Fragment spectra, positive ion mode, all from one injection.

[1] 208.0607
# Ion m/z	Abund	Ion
55.0552	3
84.0816	3
101.0603	5
108.0813	15	C7H10N+
162.0552	100	C9H8NO2+
190.0500	7	C10H8NO3+
208.0618	4	precursor
ID: C10H10NO4+; most likely C10H9NO4 as [M+H]+. No structure assigned. Confidence 0.91. tR 0.6 min.

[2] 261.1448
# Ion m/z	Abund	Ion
56.0505	3
70.0660	4
72.0816	4
84.0451	68	C4H6NO+
84.0815	5	C5H10N+
86.0971	98	C5H12N+
100.1126	2
102.0554	19	C4H8NO2+
120.0814	4	C8H10N+
129.0663	11	C5H9N2O2+
129.1026	4	C6H13N2O+
130.0501	3
132.1022	85	C6H14NO2+
141.0659	5	C6H9N2O2+
147.1134	3
160.0870	27
162.0763	2
197.1288	100	C10H17N2O2+
216.0772	20
225.1238	9	C11H17N2O3+
233.0924	6
233.1041	5
243.1342	69	C11H19N2O4+
ID: C11H21N2O5+; most likely C11H20N2O5 as [M+H]+. No structure assigned. Likely class: Carboxylic acids and derivatives. Confidence 0.96. tR 0.6 min.
Chance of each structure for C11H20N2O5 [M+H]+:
  glutamylisoleucine, CCC(C)C(NC(=O)C(N)CCC(=O)O)C(=O)O: 0.43
  Glu-Leu, CC(C)CC(NC(=O)C(N)CCC(=O)O)C(=O)O: 0.03
  gamma-Glu-Ile, CCC(C)C(NC(=O)CCC(N)C(=O)O)C(=O)O: 0.03
  something else: 0.51

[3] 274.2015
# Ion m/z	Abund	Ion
53.0546	1
66.9140	1
70.0660	7	C4H8N+
72.0816	3	C4H10N+
74.0608	1	C3H8NO+
84.0451	2	C4H6NO+
84.0815	3	C5H10N+
86.0971	10	C5H12N+
96.0816	2	C6H10N+
129.1018	1
157.1340	7
175.1193	1
203.1420	1
211.8254	1
220.1701	2	C14H22NO+
220.1916	1	C11H26NO3+
228.1246	1
238.1805	25	C14H24NO2+
256.1912	20	C14H26NO3+
274.2018	100	precursor
ID: C14H28NO4+; most likely C14H27NO4 as [M+H]+. No structure assigned. Confidence 0.85. tR 0.6 min.

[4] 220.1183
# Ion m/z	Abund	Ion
60.0453	4
69.0708	4	C5H9+
70.0658	2
72.0453	11	C3H6NO+
72.0814	3
73.0291	2	C3H5O2+
84.0817	4
85.0656	8	C5H9O+
86.0972	4	C5H12N+
90.0556	100	C3H8NO2+
95.0497	4	C6H7O+
98.0242	9	C4H4NO2+
103.0759	10	C5H11O2+
116.0347	14	C4H6NO3+
124.0760	15	C7H10NO+
132.1020	2
142.0864	5	C7H12NO2+
160.0974	3	C7H14NO3+
166.0862	3	C9H12NO2+
174.1127	5	C8H16NO3+
174.1297	2
184.0969	25	C9H14NO3+
202.1078	36	C9H16NO4+
220.1192	35	precursor
ID: C9H17NO5, seen as [M+H]+. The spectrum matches pantothenic acid, CC(C)(CO)C(O)C(=O)NCCC(=O)O (MSI level 2). Belongs to Organooxygen compounds. tR 0.6 min.

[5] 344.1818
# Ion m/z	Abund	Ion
70.0659	100	C4H8N+
72.0815	12	C4H10N+
84.0447	6	C4H6NO+
84.0814	7	C5H10N+
86.0972	38	C5H12N+
102.0551	6	C4H8NO2+
107.0605	4	C6H7N2+
116.0709	25	C5H10NO2+
129.1024	14	C6H13N2O+
150.0561	7	C8H8NO2+
163.1893	5
183.1491	11	C10H19N2O+
201.1236	13	C9H17N2O3+
211.1448	9	C11H19N2O2+
231.0975	95	C9H15N2O5+
239.0385	6
325.0805	5
344.1831	8	precursor
ID: C15H26N3O6+; most likely C15H25N3O6 as [M+H]+. No structure assigned. Likely class: Polypeptides. Confidence 0.98. tR 0.6 min.
Chance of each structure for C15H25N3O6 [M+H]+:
  Ile-Asp-Pro, CCC(C)C(N)C(=O)NC(CC(=O)O)C(=O)N1CCCC1C(=O)O: 0.49
  Leu-Asp-Pro, CC(C)CC(N)C(=O)NC(CC(=O)O)C(=O)N1CCCC1C(=O)O: 0.11
  something else: 0.40

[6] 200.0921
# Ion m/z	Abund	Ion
70.0660	4	C4H8N+
73.8884	3
84.0451	6	C4H6NO+
84.0813	6	C5H10N+
86.0972	24	C5H12N+
102.0560	6	C4H8NO2+
123.0443	8	C7H7O2+
126.0915	16	C7H12NO+
129.1021	4
130.0504	10	C5H8NO3+
137.0603	12	C8H9O2+
140.0710	4	C7H10NO2+
154.0323	8
154.0865	100	C8H12NO2+
165.0551	24	C9H9O3+
182.0814	16	C9H12NO3+
183.0657	22	C9H11O4+
200.0917	37	precursor
ID: Tentative composition C9H14NO4+. Confidence 0.89. tR 0.6 min.

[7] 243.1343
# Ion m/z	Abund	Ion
84.0451	66	C4H6NO+
86.0971	100	C5H12N+
113.0717	2
129.0661	11	C5H9N2O2+
129.1027	2
132.1022	68	C6H14NO2+
141.0662	6
153.0658	4
171.0767	11
197.1287	62	C10H17N2O2+
225.0399	2
225.0875	5
225.1235	3	C11H17N2O3+
243.1349	16	precursor
ID: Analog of Pyroglutamylvaline (CC(C)C(NC(=O)C1CCC(=O)N1)C(=O)O); mass difference +14.0157, +CH2. So [M+H]+ of C11H18N2O4. Likely change: one more CH2 (methylated form or homolog). The link is tentative. May be an in-source fragment of scan 2. tR 0.7 min.

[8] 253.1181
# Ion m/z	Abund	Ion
60.0453	58	C2H6NO+
70.0659	5	C4H8N+
84.0814	6	C5H10N+
86.0969	7	C5H12N+
87.0560	4	C3H7N2O+
110.0719	10
118.9699	3
120.0812	89	C8H10N+ phenylalanine immonium
129.1024	6	C6H13N2O+
136.0753	6	C8H10NO+
156.0771	6
166.0866	100	C9H12NO2+
207.1126	28	C11H15N2O2+
217.0503	4
253.1199	25	precursor
ID: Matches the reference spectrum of Ser-phe. Formula C12H16N2O4, ion [M+H]+, structure NC(CO)C(=O)NC(Cc1ccccc1)C(=O)O. tR 0.7 min.

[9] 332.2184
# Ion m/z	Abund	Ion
70.0661	5	C4H8N+
72.0816	50	C4H10N+
84.0450	4	C4H6NO+
84.0816	8	C5H10N+
86.0972	100	C5H12N+
102.0558	4
120.0815	4	C8H10N+
129.1027	7	C6H13N2O+
130.0866	5	C6H12NO2+
136.0622	5
149.1399	4
152.0573	5
185.1652	49	C10H21N2O+
187.1272	5
199.1812	11	C11H23N2O+
213.1601	19	C11H21N2O2+
215.1399	10	C10H19N2O3+
286.1855	10
310.0686	4
ID: C15H30N3O5+; most likely C15H29N3O5 as [M+H]+. No structure assigned. Confidence 0.96. tR 0.7 min.
Chance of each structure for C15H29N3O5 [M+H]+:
  Leu-Val-Thr, CC(C)CC(N)C(=O)NC(C(=O)NC(C(=O)O)C(C)O)C(C)C: 0.09
  Ile-Val-Thr, CCC(C)C(N)C(=O)NC(C(=O)NC(C(=O)O)C(C)O)C(C)C: 0.03
  something else: 0.88

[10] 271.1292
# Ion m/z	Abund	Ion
55.9262	3
60.0453	4	C2H6NO+
70.0660	11	C4H8N+
84.0818	8	C5H10N+
86.0396	4
86.0973	6	C5H12N+
102.1408	4
105.9344	4
111.0933	5
112.0882	5
157.1092	6
175.0873	17	C10H11N2O+
195.0777	5	C9H11N2O3+
195.1136	5	C10H15N2O2+
206.8296	6
221.0924	100	C11H13N2O3+
227.1622	4
241.1186	26	C11H17N2O4+
243.2028	7
253.1201	6	C12H17N2O4+
271.1312	35	precursor
ID: Ion formula C12H19N2O5+; adduct and structure open. Confidence 0.98. tR 0.7 min.
Chance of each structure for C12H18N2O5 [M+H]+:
  COC1=C(NCCO)C=C(CO)CC1=NCC(=O)O (in silico): 0.05
  COC1=C(N2CC2)CC(O)(CO)CC1=NCC(=O)O (in silico): 0.05
  CC=C(N=C1CC(O)(CO)CC(N)=C1OC)C(=O)O: 0.04
  something else: 0.86

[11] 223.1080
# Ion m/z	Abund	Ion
86.0970	2
86.8862	2
110.0716	3
120.0812	100	C8H10N+ phenylalanine immonium
131.0496	3	C9H7O+
149.0601	4	C9H9O2+
163.0394	6
166.0866	56	C9H12NO2+
177.1022	21	C10H13N2O+
181.0496	4
223.1104	4	precursor
ID: Neutral formula C11H14N2O3 ([M+H]+); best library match Glycyl-L-phenylalanine, SMILES NCC(=O)NC(Cc1ccccc1)C(=O)O. Stereochemistry is not determined. Compound class: Carboxylic acids and derivatives. tR 0.7 min.

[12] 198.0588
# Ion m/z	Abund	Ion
84.0449	2
106.0656	18	C7H8N+
132.0447	100	C8H6NO+
150.0555	11	C8H8NO2+
180.0482	21	C9H10NOS+
198.0589	22	precursor
ID: Tentative composition C9H12NO2S+. Confidence 0.60. tR 0.7 min.

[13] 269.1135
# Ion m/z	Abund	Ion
51.9019	9
59.0501	17	C3H7O+
61.0196	8
84.0452	10	C4H6NO+
84.0814	19	C5H10N+
86.0968	13	C5H12N+
110.0718	33
129.1028	13	C6H13N2O+
136.0764	12	C8H10NO+
156.0767	45
169.0974	19	C8H13N2O2+
179.0448	13	C8H7N2O3+
192.0652	51	C10H10NO3+
195.1154	10
219.0773	91	C11H11N2O3+
251.1027	73	C12H15N2O4+
269.1133	100	precursor
ID: Ion formula C12H17N2O5+; adduct and structure open. Confidence 0.91. tR 0.8 min.

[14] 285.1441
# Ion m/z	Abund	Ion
57.0463	5
84.0815	6	C5H10N+
150.0795	8
152.0952	10
167.0817	16	C8H11N2O2+
182.1051	16	C9H14N2O2+•
189.1027	20	C11H13N2O+
209.1291	12	C11H17N2O2+
221.1283	9	C12H17N2O2+
235.1080	100	C12H15N2O3+
255.1337	12
267.1381	7
ID: C13H21N2O5+; most likely C13H20N2O5 as [M+H]+. No structure assigned. Confidence 0.95. tR 0.8 min.

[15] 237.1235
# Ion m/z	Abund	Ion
55.0552	10	C4H7+
83.0501	5	C5H7O+
101.0607	19	C5H9O2+
109.0826	6
120.0811	100	C8H10N+
137.1077	26	C8H13N2+
149.0599	8	C9H9O2+
156.9704	5
166.0865	100	C9H12NO2+
176.1830	5
191.1180	5	C11H15N2O+
237.1249	15	precursor
ID: C12H17N2O3+; most likely C12H16N2O3 as [M+H]+. No structure assigned. Likely class: Carboxylic acids and derivatives. Confidence 0.96. tR 0.8 min.
Chance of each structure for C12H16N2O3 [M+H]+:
  Ala-phe, CC(N)C(=O)NC(Cc1ccccc1)C(=O)O: 0.30
  something else: 0.70

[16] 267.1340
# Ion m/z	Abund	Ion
55.9485	3
56.0504	7	C3H6N+
58.0658	4	C3H8N+
74.0608	100	C3H8NO+
84.0452	6	C4H6NO+
104.0708	3
107.0497	6
120.0811	46	C8H10N+ phenylalanine immonium
125.8492	3
129.1029	6
136.0758	15	C8H10NO+
166.0866	53	C9H12NO2+
167.0818	9
221.1289	5	C12H17N2O2+
267.1338	28	precursor
ID: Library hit: H-Thr-Phe-OH; C13H18N2O4; [M+H]+; CC(O)C(N)C(=O)NC(Cc1ccccc1)C(=O)O. A positional isomer or stereoisomer could give the same spectrum. Belongs to Carboxylic acids and derivatives. tR 0.8 min.

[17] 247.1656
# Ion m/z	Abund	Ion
56.0504	8	C3H6N+
70.0661	9	C4H8N+
72.0816	10	C4H10N+
74.0610	9	C3H8NO+
86.0971	100	C5H12N+
102.0558	6	C4H8NO2+
104.0534	14
114.0552	8	C5H8NO2+
116.0709	37	C5H10NO2+
120.0811	18	C8H10N+
131.0817	28	C5H11N2O2+
134.0815	48	C5H12NO3+
149.1676	6
158.0606	9
160.0767	7
199.9153	7
201.1027	26
212.0925	7
226.8945	7
229.1552	17	C11H21N2O3+
ID: C11H23N2O4+; most likely C11H22N2O4 as [M+H]+. No structure assigned. Likely class: Carboxylic acids and derivatives. Confidence 0.92. tR 0.8 min.

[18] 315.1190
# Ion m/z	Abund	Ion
72.0816	19	C4H10N+
84.0816	13	C5H10N+
86.0971	15	C5H12N+
123.0446	23	C7H7O2+
129.1023	13	C6H13N2O+
136.0755	10	C8H10NO+
165.1012	8
219.0771	13	C11H11N2O3+
239.1024	16
265.0822	100	C12H13N2O5+
269.1616	12
285.1076	14
297.1115	14
310.0748	16
315.1206	19	precursor
ID: Tentative composition C13H19N2O7+. Confidence 0.74. tR 0.8 min.
Chance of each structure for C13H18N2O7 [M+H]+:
  COC(=O)NN1C(C)=C(C(=O)OC)C2(CCOC2=O)C1(C)O: 0.39
  COC(=O)NCC(O)C(O)c1nc(CCC=CC(=O)O)co1 (in silico): 0.05
  something else: 0.56

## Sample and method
Source: Homo sapiens
Instrument: Q Exactive
Study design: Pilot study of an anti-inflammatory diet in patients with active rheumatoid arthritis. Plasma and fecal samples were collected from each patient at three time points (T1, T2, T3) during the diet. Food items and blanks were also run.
Clinical group: rheumatoid arthritis
Method: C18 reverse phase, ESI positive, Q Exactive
Material: feces
Treatment: anti-inflammatory diet
Time: visit T3
Extract: methanol-water (1:1)
Dataset: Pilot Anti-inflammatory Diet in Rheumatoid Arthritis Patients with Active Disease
